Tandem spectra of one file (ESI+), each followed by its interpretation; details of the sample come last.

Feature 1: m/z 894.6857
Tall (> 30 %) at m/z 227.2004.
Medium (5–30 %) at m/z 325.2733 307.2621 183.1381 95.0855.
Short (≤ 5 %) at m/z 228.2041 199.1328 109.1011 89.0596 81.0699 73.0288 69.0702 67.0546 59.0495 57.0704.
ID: Not annotated. tR 9.4 min.

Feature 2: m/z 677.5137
Tall (> 30 %) at m/z 357.2789 [C24H37O2+] 303.2310 [C20H31O2+].
Medium (5–30 %) at m/z 358.2834 339.2685 [C24H35O+] 261.1845 [C17H25O2+] 247.1690 [C16H23O2+] 227.2010 [C14H27O2+] 221.1537 [C14H21O2+] 215.1791 [C16H23+] 201.1633 [C15H21+] 189.1637 [C14H21+] 175.1482 [C13H19+] 163.1480 [C12H19+] 161.1325 [C12H17+] 159.1170 [C12H15+] 149.1323 [C11H17+] 147.1169 [C11H15+] 135.1167 [C10H15+] 133.1011 [C10H13+] 121.1011 [C9H13+] 119.0854 [C9H11+] 109.1013 [C8H13+] 107.0854 [C8H11+] 105.0699 [C8H9+] 95.0854 [C7H11+] 93.0700 [C7H9+] 83.0857 [C6H11+] 81.0700 [C6H9+].
ID: Formula C44H68O5 ([M+H]+), rings plus double bonds: 11. No structure assigned. tR 8.8 min.

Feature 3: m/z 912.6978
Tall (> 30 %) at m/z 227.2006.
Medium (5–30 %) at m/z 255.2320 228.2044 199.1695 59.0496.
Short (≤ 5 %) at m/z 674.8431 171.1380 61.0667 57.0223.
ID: Unknown. tR 9.2 min.

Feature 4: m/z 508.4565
Tall (> 30 %) at m/z 133.0857 89.0597.
Medium (5–30 %) at m/z 491.4272 239.1487 [C10H23O6+] 227.2007 [C14H27O2+] 177.1122 97.1013 [C7H13+] 85.1012 [C6H13+] 71.0858 [C5H11+] 57.0703 [C4H9+].
Short (≤ 5 %) at m/z 433.8615 195.1235 151.0966 83.0856 81.0700 73.0652 69.0702 55.0548.
ID: Likely formula C28H58O6 ([M+NH4]+, ion C28H62NO6+). Class: Organooxygen compounds. Confidence 0.92. tR 9.0 min.
Structure candidates for C28H58O6 [M+NH4]+, most likely first: 2-[2-[2-[2-(2-octadecoxyethoxy)ethoxy]ethoxy]ethoxy]ethanol, CCCCCCCCCCCCCCCCCCOCCOCCOCCOCCOCCO: 0.49 | none of these: 0.51

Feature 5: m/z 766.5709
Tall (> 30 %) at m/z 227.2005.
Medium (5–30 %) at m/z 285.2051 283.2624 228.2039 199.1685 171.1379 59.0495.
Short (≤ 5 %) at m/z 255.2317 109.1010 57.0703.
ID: No annotation. tR 9.2 min.

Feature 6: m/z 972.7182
Tall (> 30 %) at m/z 227.2004 [C14H27O2+].
Medium (5–30 %) at m/z 255.2314 [C16H31O2+] 228.2037 199.1690 [C12H23O2+].
Short (≤ 5 %) at m/z 89.0596.
ID: Likely formula C50H98O16 ([M+NH4]+, ion C50H102NO16+). Class: Glycerolipids. Confidence 0.94. tR 9.1 min.
Structure candidates for C50H98O16 [M+NH4]+, most likely first: CCCCCCCCCCCC(=O)OCCOCCOCCOCCOCCOCCOCCOCCOCCOCCOCCOCCOCCOC(=O)CCCCCCCCCCC: 0.30 | CCCCCCCCCCCCCC(=O)OCCOCCOCCOCCOCCOCCOCCOCCOCCOCCOCCOCCOCCOC(=O)CCCCCCCCC (in silico): 0.08 | none of these: 0.62

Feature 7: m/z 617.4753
Tall (> 30 %) at m/z 617.4751 [C36H66NaO6+ precursor] 335.2190 [C18H32NaO4+].
Medium (5–30 %) at m/z 336.2230 317.2085 [C18H30NaO3+] 89.0598 59.0496 [C3H7O+].
Short (≤ 5 %) at m/z 581.4667 346.7337 337.2327 155.0341 149.1312 133.0854 128.1301 119.0860 [C9H11+] 117.0905 [C6H13O2+] 107.0855 95.0857 [C7H11+] 85.1014 [C6H13+] 83.0857 81.0699 [C6H9+] 71.0860 71.0494 69.0702 67.0544 63.9819 57.0703 [C4H9+] 57.0339 [C3H5O+].
ID: Likely formula C36H66O6 ([M+Na]+, ion C36H66NaO6+). Confidence 0.91. tR 8.8 min.

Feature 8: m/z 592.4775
Tall (> 30 %) at m/z 255.2315 [C16H31O2+] 227.2005 [C14H27O2+] 199.1690 [C12H23O2+] 171.1378 [C10H19O2+].
Medium (5–30 %) at m/z 256.2348.
Short (≤ 5 %) at m/z 228.2039 200.1727 172.1412 57.0703 [C4H9+].
ID: Likely formula C32H62O8 ([M+NH4]+, ion C32H66NO8+). Class: Glycerolipids. Confidence 0.95. tR 9.1 min.
Structure candidates for C32H62O8 [M+NH4]+, most likely first: CCCCCCCCCCCCCC(=O)OCCOCCOCCOCCOCCOC(=O)CCCCCCC (in silico): 0.20 | CCCCCCCCCCCC(=O)OCCOCCOCCOCCOCCOC(=O)CCCCCCCCC: 0.04 | none of these: 0.76

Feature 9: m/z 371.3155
Tall (> 30 %) at m/z 147.0652 [C6H11O4+] 129.0546 [C6H9O3+] 111.0440 [C6H7O2+] 101.0597 [C5H9O2+].
Medium (5–30 %) at m/z 89.0597 83.0492 [C5H7O+] 71.0858 [C5H11+] 57.0703 [C4H9+] 55.0547 [C4H7+].
Short (≤ 5 %) at m/z 148.0685 133.0857 88.0757.
ID: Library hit: Di(2-ethylhexyl) adipate; C22H42O4; [M+H]+; CCCCC(CC)COC(=O)CCCCC(=O)OCC(CC)CCCC. Compound class: Lipids and lipid-like molecules > Fatty Acyls. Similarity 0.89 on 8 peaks. tR 8.8 min.

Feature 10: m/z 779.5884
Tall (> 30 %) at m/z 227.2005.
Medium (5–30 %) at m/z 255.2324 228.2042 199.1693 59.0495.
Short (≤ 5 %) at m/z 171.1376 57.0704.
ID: Unassigned. tR 9.3 min.

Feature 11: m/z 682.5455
Tall (> 30 %) at m/z 339.3256 [C22H43O2+].
Medium (5–30 %) at m/z 340.3288 284.2659 283.2624 [C18H35O2+] 143.1065 [C8H15O2+] 133.0858 89.0596.
Short (≤ 5 %) at m/z 177.1118 144.1097.
ID: Likely formula C36H72O10 ([M+NH4]+, ion C36H76NO10+). Confidence 0.94. tR 9.1 min.
Structure candidates for C36H72O10 [M+NH4]+, most likely first: CCCCCCCCCCCCCCCCCCCC(=O)OCCOCCOCCOCCOCCOCCOCCOCCO (in silico): 0.20 | CCCCCCCCC=CCCCCCCCCOCCOCCOCCOCCOCCOCCOCCOCCOCCO: 0.04 | none of these: 0.76

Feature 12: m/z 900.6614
Tall (> 30 %) at m/z 227.2005 [C14H27O2+] 199.1691 [C12H23O2+].
Medium (5–30 %) at m/z 255.2315 [C16H31O2+] 228.2038 171.1378 [C10H19O2+].
Short (≤ 5 %) at m/z 200.1724 95.0854 89.0596 85.1012 81.0700 71.0857 57.0703 [C4H9+].
ID: Likely formula C46H90O15 ([M+NH4]+, ion C46H94NO15+). Class: Glycerolipids. Confidence 0.97. tR 8.8 min.
Structure candidates for C46H90O15 [M+NH4]+, most likely first: CCCCCCCCCCCC(=O)OCCOCCOCCOCCOCCOCCOCCOCCOCCOCCOCCOCCOC(=O)CCCCCCCCC: 0.48 | CCCCCCCCCCCCCC(=O)OCCOCCOCCOCCOCCOCCOCCOCCOCCOCCOCCOCCOC(=O)CCCCCCC (in silico): 0.08 | none of these: 0.44

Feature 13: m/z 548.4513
Tall (> 30 %) at m/z 255.2316 [C16H31O2+] 171.1379 [C10H19O2+].
Medium (5–30 %) at m/z 256.2344 227.2005 [C14H27O2+] 199.1689 [C12H23O2+].
Short (≤ 5 %) at m/z 172.1410 57.0703.
ID: Composition C30H62NO7+; not identified further. Class: Fatty Acyls. Confidence 0.96. tR 9.2 min.

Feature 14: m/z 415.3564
Tall (> 30 %) at m/z 177.0908 [C11H13O2+] 151.0752 [C9H11O2+].
Medium (5–30 %) at m/z 205.1222 [C13H17O2+] 191.1064 [C12H15O2+] 165.0909 [C10H13O2+].
Short (≤ 5 %) at m/z 415.3568 [C28H47O2+ precursor] 219.1379 189.1270 152.0788 149.0962 135.0802 97.1009 95.0854 89.0597 85.1011 83.0855 81.0700 71.0858 69.0701 57.0703 [C4H9+].
ID: Composition C28H47O2+; not identified further. Confidence 0.99. tR 9.2 min.
Structure candidates for C28H46O2 [M+H]+, most likely first: CC(C)=CCCC(C)CCCC(C)CCCC1(C)CCc2cc(O)c(C)c(C)c2O1: 0.15 | CC(C)=CCCC(C)CCCC(C)CCCC1(C)CCc2c(C)c(O)cc(C)c2O1: 0.07 | none of these: 0.78

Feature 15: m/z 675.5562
Tall (> 30 %) at m/z 357.2786 [C24H37O2+].
Medium (5–30 %) at m/z 358.2810 339.2684 [C24H35O+] 321.2570 [C24H33+] 283.2618 [C18H35O2+] 275.1991 [C18H27O2+] 265.2522 [C18H33O+] 261.1846 [C17H25O2+] 247.1689 [C16H23O2+] 215.1803 [C16H23+] 211.1474 [C16H19+] 175.1476 [C13H19+] 163.1480 [C12H19+] 161.1324 [C12H17+] 149.1329 [C11H17+] 147.1165 [C11H15+] 135.1168 [C10H15+] 133.1012 [C10H13+] 121.1008 [C9H13+] 109.1010 [C8H13+] 107.0854 [C8H11+] 95.0854 [C7H11+] 81.0698 [C6H9+] 59.0495 [C3H7O+].
Short (≤ 5 %) at m/z 201.1636 [C15H21+] 195.1377 [C12H19O2+] 119.0855 [C9H11+] 93.0701 [C7H9+].
ID: Composition C42H75O6+; not identified further. Class: Steroids and steroid derivatives. Confidence 0.90. tR 9.2 min.

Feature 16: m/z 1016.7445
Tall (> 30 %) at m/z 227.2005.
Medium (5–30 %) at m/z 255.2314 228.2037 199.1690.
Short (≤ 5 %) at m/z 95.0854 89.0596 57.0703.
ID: Not annotated. tR 9.1 min.

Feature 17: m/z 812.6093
Tall (> 30 %) at m/z 227.2006 [C14H27O2+] 199.1692 [C12H23O2+] 171.1379 [C10H19O2+].
Medium (5–30 %) at m/z 255.2316 [C16H31O2+] 228.2039.
Short (≤ 5 %) at m/z 200.1726 95.0855 89.0597 71.0857 57.0703 [C4H9+].
ID: Likely formula C42H82O13 ([M+NH4]+, ion C42H86NO13+). Confidence 0.98. tR 8.9 min.
Structure candidates for C42H82O13 [M+NH4]+, most likely first: CCCCCCCCCCCC(=O)OCCOCCOCCOCCOCCOCCOCCOCCOCCOCCOC(=O)CCCCCCCCC: 0.32 | CCCCCCCCCCCCCC(=O)OCCOCCOCCOCCOCCOCCOCCOCCOCCOCCOC(=O)CCCCCCC (in silico): 0.09 | none of these: 0.59

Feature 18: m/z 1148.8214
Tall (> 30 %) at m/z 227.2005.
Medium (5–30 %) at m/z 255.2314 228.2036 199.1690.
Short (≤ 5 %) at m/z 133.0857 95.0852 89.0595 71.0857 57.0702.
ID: No annotation. tR 9.0 min.

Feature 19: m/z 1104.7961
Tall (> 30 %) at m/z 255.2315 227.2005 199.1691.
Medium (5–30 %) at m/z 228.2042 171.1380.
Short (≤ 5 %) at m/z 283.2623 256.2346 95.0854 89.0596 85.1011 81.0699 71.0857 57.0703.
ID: No annotation. tR 9.0 min.

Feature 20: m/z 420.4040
Tall (> 30 %) at m/z 151.0964 [C6H15O4+] 89.0597.
Medium (5–30 %) at m/z 403.3780 [C24H51O4+ (NH3 lost)] 133.0858 107.0701 [C4H11O3+] 85.1012 [C6H13+] 71.0857 [C5H11+] 57.0703 [C4H9+].
Short (≤ 5 %) at m/z 111.1168 99.1168 97.1011 83.0855 69.0702.
ID: Likely formula C24H50O4 ([M+NH4]+, ion C24H54NO4+). Class: Organooxygen compounds. Confidence 0.99. tR 9.0 min.
Structure candidates for C24H50O4 [M+NH4]+, most likely first: 2-[2-(2-octadecoxyethoxy)ethoxy]ethanol, CCCCCCCCCCCCCCCCCCOCCOCCOCCO: 0.46 | CC(C)CCCCCCCCCCCCCCCOCCOCCOCCO (in silico): 0.06 | none of these: 0.48

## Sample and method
Organism: Homo sapiens
Mass spectrometer: Q Exactive
Study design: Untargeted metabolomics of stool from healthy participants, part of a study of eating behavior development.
Method: C18 RP-UHPLC, Q Exactive, positive mode
Clinical group: healthy
Material: stool
Extract: ethanol-water (9:1)
Study: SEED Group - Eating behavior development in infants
